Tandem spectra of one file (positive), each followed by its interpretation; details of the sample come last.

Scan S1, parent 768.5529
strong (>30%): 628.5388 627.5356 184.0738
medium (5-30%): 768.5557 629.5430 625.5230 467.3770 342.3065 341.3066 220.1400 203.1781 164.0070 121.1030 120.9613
Fragment formulas: 627.5356 C41H71O4+, 203.1781 C15H23+. Ion formula C43H79NO8P+; adduct and structure open. Likely class: Glycerophospholipids. Estimated probability 0.99. It comes off at 13.0 min.

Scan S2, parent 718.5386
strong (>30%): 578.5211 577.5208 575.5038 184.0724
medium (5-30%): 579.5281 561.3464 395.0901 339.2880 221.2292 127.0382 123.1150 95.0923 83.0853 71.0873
Peaks explained: 578.5211 C33H73NO4P+, 577.5208 C37H69O4+, 575.5038 C37H67O4+, 184.0724 C5H15NO4P+. Ion formula C39H77NO8P+; adduct and structure open. Likely class: Glycerophospholipids. Estimated probability 0.98. It comes off at 13.1 min.

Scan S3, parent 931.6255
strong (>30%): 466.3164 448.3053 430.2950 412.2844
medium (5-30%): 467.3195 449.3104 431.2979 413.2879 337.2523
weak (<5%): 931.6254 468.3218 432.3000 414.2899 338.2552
Fragment formulas: 466.3164 C26H44NO6+, 430.2950 C26H40NO4+, 412.2844 C26H38NO3+. Ion formula C52H87N2O12+; adduct and structure open. Likely class: Steroids and steroid derivatives. Estimated probability 1.00. It comes off at 4.7 min.

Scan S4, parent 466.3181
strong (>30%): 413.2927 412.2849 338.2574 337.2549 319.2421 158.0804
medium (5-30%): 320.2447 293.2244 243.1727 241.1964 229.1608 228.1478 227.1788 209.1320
Main product ions: 412.2849 C26H38NO3+, 337.2549 C17H37O6+, 319.2421 C24H31+, 227.1788 C17H23+, 209.1320 C16H17+, 158.0804 C7H12NO3+. C26H43NO6, [M+H]+: glycocholic acid or an isomer (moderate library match). CC(CCC(=O)NCC(=O)O)C1CCC2C3C(O)CC4CC(O)CCC4(C)C3CC(O)C12C The spectrum does not separate it from glycohyocholic acid (CC(CCC(=O)NCC(=O)O)C1CCC2C3C(O)C(O)C4CC(O)CCC4(C)C3CCC12C). Compound class: Lipids and lipid-like molecules > Steroids and steroid derivatives. It comes off at 4.6 min.

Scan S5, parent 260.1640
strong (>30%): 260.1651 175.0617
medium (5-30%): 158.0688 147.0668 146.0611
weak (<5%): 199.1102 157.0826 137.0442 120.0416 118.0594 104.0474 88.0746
Likely formula C16H21NO2 ([M+H]+, ion C16H22NO2+). Likely class: Quinolines and derivatives. Estimated probability 0.92. It comes off at 10.4 min.
Candidates for C16H21NO2 [M+H]+, with the chance of each: 2-heptyl-3-hydroxy-4(1H)-Quinolone, CCCCCCCc1nc2ccccc2c(O)c1O 0.34; something else 0.66

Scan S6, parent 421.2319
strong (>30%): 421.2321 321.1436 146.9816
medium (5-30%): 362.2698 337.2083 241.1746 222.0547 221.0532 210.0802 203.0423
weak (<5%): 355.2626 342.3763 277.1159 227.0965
Fragment formulas: 321.1436 C12H27NaO6P+, 221.0532 C6H15NaO5P+, 146.9816 C2H5NaO4P+. Likely formula C18H39O7P ([M+Na]+, ion C18H39NaO7P+). Likely class: Organic phosphoric acids and derivatives. Estimated probability 0.94. It comes off at 6.9 min.
Candidates for C18H39O7P [M+Na]+, with the chance of each: Tri(butoxyethyl)phosphate, CCCCOCCOP(=O)(OCCOCCCC)OCCOCCCC 0.16; something else 0.84

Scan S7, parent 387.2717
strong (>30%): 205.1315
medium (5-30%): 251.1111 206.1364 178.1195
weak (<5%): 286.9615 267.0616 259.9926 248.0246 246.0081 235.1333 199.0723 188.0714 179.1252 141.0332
Peaks explained: 188.0714 C11H10NO2+, 178.1195 C9H17NNaO+. Ion formula C20H36N4NaO2+; adduct and structure open. Estimated probability 0.98. It comes off at 3.5 min.

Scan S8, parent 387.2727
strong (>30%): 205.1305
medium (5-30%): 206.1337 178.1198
Main product ions: 205.1305 C10H18N2NaO+, 178.1198 C9H17NNaO+. Ion formula C20H36N4NaO2+; adduct and structure open. Estimated probability 0.98. It comes off at 3.5 min.

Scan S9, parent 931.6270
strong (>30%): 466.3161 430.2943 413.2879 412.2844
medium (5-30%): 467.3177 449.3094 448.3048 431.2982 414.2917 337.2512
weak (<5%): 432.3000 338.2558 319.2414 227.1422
Ion formula C52H87N2O12+; adduct and structure open. Likely class: Steroids and steroid derivatives. Estimated probability 1.00. It comes off at 4.7 min.
Candidates for C26H43NO6 [2M+H]+, with the chance of each: glycocholic acid, CC(CCC(=O)NCC(=O)O)C1CCC2C3C(O)CC4CC(O)CCC4(C)C3CC(O)C12C 0.30; something else 0.70

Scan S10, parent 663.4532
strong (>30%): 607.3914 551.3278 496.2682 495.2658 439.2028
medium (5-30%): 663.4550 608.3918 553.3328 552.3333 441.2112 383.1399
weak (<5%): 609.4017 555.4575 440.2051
Peaks explained: 607.3914 C38H56O4P+, 551.3278 C34H48O4P+, 495.2658 C30H40O4P+, 439.2028 C26H32O4P+. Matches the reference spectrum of Tris(2,4-di-tert-butylphenyl)phosphate. Formula C42H63O4P, ion [M+H]+, structure CC(C)(C)c1ccc(OP(=O)(Oc2ccc(C(C)(C)C)cc2C(C)(C)C)Oc2ccc(C(C)(C)C)cc2C(C)(C)C)c(C(C)(C)C)c1. Compound class: Organic acids and derivatives > Organic phosphoric acids and derivatives. It comes off at 12.0 min.

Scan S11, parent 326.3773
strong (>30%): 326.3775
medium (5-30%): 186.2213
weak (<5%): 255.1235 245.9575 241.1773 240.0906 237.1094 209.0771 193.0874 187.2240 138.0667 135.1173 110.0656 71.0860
Assigned ions: 186.2213 C12H28N+, 71.0860 C5H11+. [M]+ of C22H48N: Didecyl-dimethylammonium, CCCCCCCCCC[N+](C)(C)CCCCCCCCCC, or an isomer much like it. Likely class: Organonitrogen compounds. Estimated probability 0.92. It comes off at 11.8 min.
Candidates for C22H48N [M]+, with the chance of each: Didecyl-dimethylammonium, CCCCCCCCCC[N+](C)(C)CCCCCCCCCC 0.92; something else 0.08

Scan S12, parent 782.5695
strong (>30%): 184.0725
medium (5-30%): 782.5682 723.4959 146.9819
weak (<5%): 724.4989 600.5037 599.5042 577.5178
Peaks explained: 723.4959 C39H73NaO8P+, 146.9819 C2H5NaO4P+. Ion formula C42H82NNaO8P+; adduct and structure open. Likely class: Glycerophospholipids. Estimated probability 0.97. It comes off at 12.9 min.

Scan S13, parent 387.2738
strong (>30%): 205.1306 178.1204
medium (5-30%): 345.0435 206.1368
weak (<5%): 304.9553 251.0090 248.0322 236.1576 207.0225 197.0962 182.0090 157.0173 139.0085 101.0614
Fragment formulas: 205.1306 C10H18N2NaO+, 178.1204 C9H17NNaO+. Ion formula C20H36N4NaO2+; adduct and structure open. Estimated probability 0.98. It comes off at 3.4 min.

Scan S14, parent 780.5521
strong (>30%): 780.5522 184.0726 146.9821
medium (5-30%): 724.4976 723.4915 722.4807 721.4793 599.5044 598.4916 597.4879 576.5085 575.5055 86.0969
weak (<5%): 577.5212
Fragments: 723.4915 C39H73NaO8P+, 721.4793 C39H71NaO8P+, 146.9821 C2H5NaO4P+, 86.0969 C5H12N+. Ion formula C42H80NNaO8P+; adduct and structure open. Likely class: Glycerophospholipids. Estimated probability 0.98. It comes off at 9.3 min.

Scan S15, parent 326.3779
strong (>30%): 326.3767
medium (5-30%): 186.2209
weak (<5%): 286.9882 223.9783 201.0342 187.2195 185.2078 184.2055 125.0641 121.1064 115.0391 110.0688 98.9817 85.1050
Main product ions: 186.2209 C12H28N+, 184.2055 C12H26N+. Ion formula C22H48N+; adduct and structure open. Likely class: Organonitrogen compounds. Estimated probability 0.95. It comes off at 10.9 min.
Candidates for C22H48N [M]+, with the chance of each: Didecyl-dimethylammonium, CCCCCCCCCC[N+](C)(C)CCCCCCCCCC 0.30; something else 0.70

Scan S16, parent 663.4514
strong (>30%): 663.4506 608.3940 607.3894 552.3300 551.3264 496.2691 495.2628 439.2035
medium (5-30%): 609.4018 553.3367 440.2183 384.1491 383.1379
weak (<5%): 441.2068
Fragment formulas: 607.3894 C38H56O4P+, 551.3264 C34H48O4P+, 495.2628 C30H40O4P+. Tris(2,4-di-tert-butylphenyl)phosphate, C42H63O4P, [M+H]+, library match (level 2). SMILES CC(C)(C)c1ccc(OP(=O)(Oc2ccc(C(C)(C)C)cc2C(C)(C)C)Oc2ccc(C(C)(C)C)cc2C(C)(C)C)c(C(C)(C)C)c1. Belongs to Organic acids and derivatives > Organic phosphoric acids and derivatives. It comes off at 12.0 min.

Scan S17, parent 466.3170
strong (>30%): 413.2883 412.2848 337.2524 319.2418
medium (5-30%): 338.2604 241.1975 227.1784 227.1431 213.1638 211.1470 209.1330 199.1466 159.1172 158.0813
Fragments: 412.2848 C26H38NO3+, 337.2524 C24H33O+, 319.2418 C24H31+. C26H43NO6, [M+H]+: glycocholic acid or an isomer (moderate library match). CC(CCC(=O)NCC(=O)O)C1CCC2C3C(O)CC4CC(O)CCC4(C)C3CC(O)C12C The isomer glycohyocholic acid (CC(CCC(=O)NCC(=O)O)C1CCC2C3C(O)C(O)C4CC(O)CCC4(C)C3CCC12C) fits about as well. Belongs to Steroids and steroid derivatives. It comes off at 4.6 min.

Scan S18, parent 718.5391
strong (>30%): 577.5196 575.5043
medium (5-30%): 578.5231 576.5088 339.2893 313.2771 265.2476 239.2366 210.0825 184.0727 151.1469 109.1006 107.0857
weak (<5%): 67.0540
Fragment formulas: 577.5196 C37H69O4+, 575.5043 C37H67O4+, 239.2366 C16H31O+, 184.0727 C5H15NO4P+. Ion formula C39H77NO8P+; adduct and structure open. Likely class: Glycerophospholipids. Estimated probability 0.99. It comes off at 8.9 min.

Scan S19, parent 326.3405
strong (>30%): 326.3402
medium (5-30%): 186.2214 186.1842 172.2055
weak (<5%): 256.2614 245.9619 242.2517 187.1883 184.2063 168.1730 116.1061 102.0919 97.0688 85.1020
Fragments: 186.2214 C12H28N+, 186.1842 C11H24NO+, 172.2055 C11H26N+, 168.1730 C11H22N+, 116.1061 C6H14NO+, 102.0919 C5H12NO+. Likely formula C21H43NO ([M+H]+, ion C21H44NO+). Likely class: Fatty Acyls. Estimated probability 0.93. It comes off at 10.0 min.
Candidates for C21H43NO [M+H]+, with the chance of each: N-decyl-N-methyldecanamide, CCCCCCCCCCN(C)C(=O)CCCCCCCCC 0.49; N-decylundecanamide, CCCCCCCCCCNC(=O)CCCCCCCCCC 0.19; something else 0.32

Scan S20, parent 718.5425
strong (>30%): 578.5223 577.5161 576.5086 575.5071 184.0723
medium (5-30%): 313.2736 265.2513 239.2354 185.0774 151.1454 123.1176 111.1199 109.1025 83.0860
Ion formula C39H77NO8P+; adduct and structure open. Likely class: Glycerophospholipids. Estimated probability 0.99. It comes off at 13.1 min.

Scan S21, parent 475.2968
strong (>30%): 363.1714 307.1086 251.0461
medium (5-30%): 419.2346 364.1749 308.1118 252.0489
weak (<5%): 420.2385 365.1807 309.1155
Main product ions: 363.1714 C20H28O4P+, 307.1086 C16H20O4P+, 251.0461 C12H12O4P+. Likely formula C28H43O4P ([M+H]+, ion C28H44O4P+). Likely class: Organic phosphoric acids and derivatives. Estimated probability 0.90. It comes off at 10.3 min.
Candidates for C28H43O4P [M+H]+, with the chance of each: bis(2,4-ditert-butylphenyl) hydrogen phosphate, CC(C)(C)c1ccc(OP(=O)(O)Oc2ccc(C(C)(C)C)cc2C(C)(C)C)c(C(C)(C)C)c1 0.30; bis(2,6-ditert-butylphenyl) hydrogen phosphate, CC(C)(C)c1cccc(C(C)(C)C)c1OP(=O)(O)Oc1c(C(C)(C)C)cccc1C(C)(C)C 0.07; CC(C)(C)CC(C)(C)c1ccc(OP(=O)(O)Oc2ccc(C(C)(C)CC(C)(C)C)cc2)cc1 0.04; bis(3,5-ditert-butylphenyl) hydrogen phosphate, CC(C)(C)c1cc(OP(=O)(O)Oc2cc(C(C)(C)C)cc(C(C)(C)C)c2)cc(C(C)(C)C)c1 0.03; something else 0.56

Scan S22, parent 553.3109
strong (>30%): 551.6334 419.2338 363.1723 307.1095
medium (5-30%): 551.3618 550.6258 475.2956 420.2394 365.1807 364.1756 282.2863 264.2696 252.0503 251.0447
Unknown. It comes off at 10.3 min.

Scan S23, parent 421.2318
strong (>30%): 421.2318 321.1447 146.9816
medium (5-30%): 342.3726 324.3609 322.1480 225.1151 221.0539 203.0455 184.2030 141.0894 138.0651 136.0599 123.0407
Assigned ions: 321.1447 C12H27NaO6P+, 221.0539 C6H15NaO5P+, 146.9816 C2H5NaO4P+. Level 3: C18H39O7P | [M+Na]+ | Tri(butoxyethyl)phosphate or isomer | CCCCOCCOP(=O)(OCCOCCCC)OCCOCCCC. Class: Organic acids and derivatives > Organic phosphoric acids and derivatives. It comes off at 7.0 min.

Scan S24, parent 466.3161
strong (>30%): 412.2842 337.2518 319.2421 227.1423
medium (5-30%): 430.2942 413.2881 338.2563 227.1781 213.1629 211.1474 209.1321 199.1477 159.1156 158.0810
Peaks explained: 412.2842 C26H38NO3+, 337.2518 C24H33O+, 319.2421 C24H31+, 227.1423 C16H19O+. Tentative: glycocholic acid (C26H43NO6, [M+H]+), CC(CCC(=O)NCC(=O)O)C1CCC2C3C(O)CC4CC(O)CCC4(C)C3CC(O)C12C, or a close isomer. Compound class: Steroids and steroid derivatives. It comes off at 4.7 min.

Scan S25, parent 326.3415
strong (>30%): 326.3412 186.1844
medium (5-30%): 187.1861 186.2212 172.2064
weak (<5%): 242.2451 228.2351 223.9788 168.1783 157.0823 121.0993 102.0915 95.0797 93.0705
Peaks explained: 186.2212 C12H28N+, 186.1844 C11H24NO+, 172.2064 C11H26N+, 102.0915 C5H12NO+. Likely formula C21H43NO ([M+H]+, ion C21H44NO+). Likely class: Fatty Acyls. Estimated probability 0.92. It comes off at 10.0 min.
Candidates for C21H43NO [M+H]+, with the chance of each: N-decyl-N-methyldecanamide, CCCCCCCCCCN(C)C(=O)CCCCCCCCC 0.49; N-decylundecanamide, CCCCCCCCCCNC(=O)CCCCCCCCCC 0.19; something else 0.32

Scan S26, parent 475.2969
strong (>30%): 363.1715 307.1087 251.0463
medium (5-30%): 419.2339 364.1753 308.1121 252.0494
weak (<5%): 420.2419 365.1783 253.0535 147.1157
Fragments: 419.2339 C24H36O4P+, 363.1715 C20H28O4P+, 307.1087 C16H20O4P+, 251.0463 C12H12O4P+. Likely formula C28H43O4P ([M+H]+, ion C28H44O4P+). Likely class: Organic phosphoric acids and derivatives. Estimated probability 0.90. It comes off at 10.2 min.
Candidates for C28H43O4P [M+H]+, with the chance of each: bis(2,4-ditert-butylphenyl) hydrogen phosphate, CC(C)(C)c1ccc(OP(=O)(O)Oc2ccc(C(C)(C)C)cc2C(C)(C)C)c(C(C)(C)C)c1 0.30; bis(2,6-ditert-butylphenyl) hydrogen phosphate, CC(C)(C)c1cccc(C(C)(C)C)c1OP(=O)(O)Oc1c(C(C)(C)C)cccc1C(C)(C)C 0.07; CC(C)(C)CC(C)(C)c1ccc(OP(=O)(O)Oc2ccc(C(C)(C)CC(C)(C)C)cc2)cc1 0.04; bis(3,5-ditert-butylphenyl) hydrogen phosphate, CC(C)(C)c1cc(OP(=O)(O)Oc2cc(C(C)(C)C)cc(C(C)(C)C)c2)cc(C(C)(C)C)c1 0.03; something else 0.56

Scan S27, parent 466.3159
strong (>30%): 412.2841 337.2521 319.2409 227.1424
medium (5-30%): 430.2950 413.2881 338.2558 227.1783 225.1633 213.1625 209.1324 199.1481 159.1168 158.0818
Assigned ions: 412.2841 C26H38NO3+, 337.2521 C24H33O+. Level 3: C26H43NO6 | [M+H]+ | glycocholic acid or isomer | CC(CCC(=O)NCC(=O)O)C1CCC2C3C(O)CC4CC(O)CCC4(C)C3CC(O)C12C Alternative with the same formula: glycohyocholic acid (CC(CCC(=O)NCC(=O)O)C1CCC2C3C(O)C(O)C4CC(O)CCC4(C)C3CCC12C). Belongs to Lipids and lipid-like molecules > Steroids and steroid derivatives. It comes off at 4.6 min.

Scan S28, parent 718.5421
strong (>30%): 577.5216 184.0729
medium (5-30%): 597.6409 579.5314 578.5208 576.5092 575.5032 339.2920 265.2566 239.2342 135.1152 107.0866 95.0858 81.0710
Assigned ions: 577.5216 C37H69O4+, 576.5092 C33H71NO4P+, 575.5032 C37H67O4+, 184.0729 C5H15NO4P+. Ion formula C39H77NO8P+; adduct and structure open. Likely class: Glycerophospholipids. Estimated probability 0.99. It comes off at 13.1 min.

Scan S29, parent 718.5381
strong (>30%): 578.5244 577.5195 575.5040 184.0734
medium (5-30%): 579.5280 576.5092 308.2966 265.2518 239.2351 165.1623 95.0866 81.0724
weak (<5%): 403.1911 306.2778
Fragment formulas: 577.5195 C37H69O4+, 575.5040 C37H67O4+, 184.0734 C5H15NO4P+, 95.0866 C7H11+. Ion formula C39H77NO8P+; adduct and structure open. Likely class: Glycerophospholipids. Estimated probability 0.99. It comes off at 8.8 min.

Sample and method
Mass spectrometer: impact
Setting: static 24-well plate, 37 C
Run type: medium control
Medium: SDSU artificial sputum medium
Time: 72 h
Dataset: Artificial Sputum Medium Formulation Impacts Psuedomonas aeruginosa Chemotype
Keywords: artificial sputum medium, ASM, Biofilm
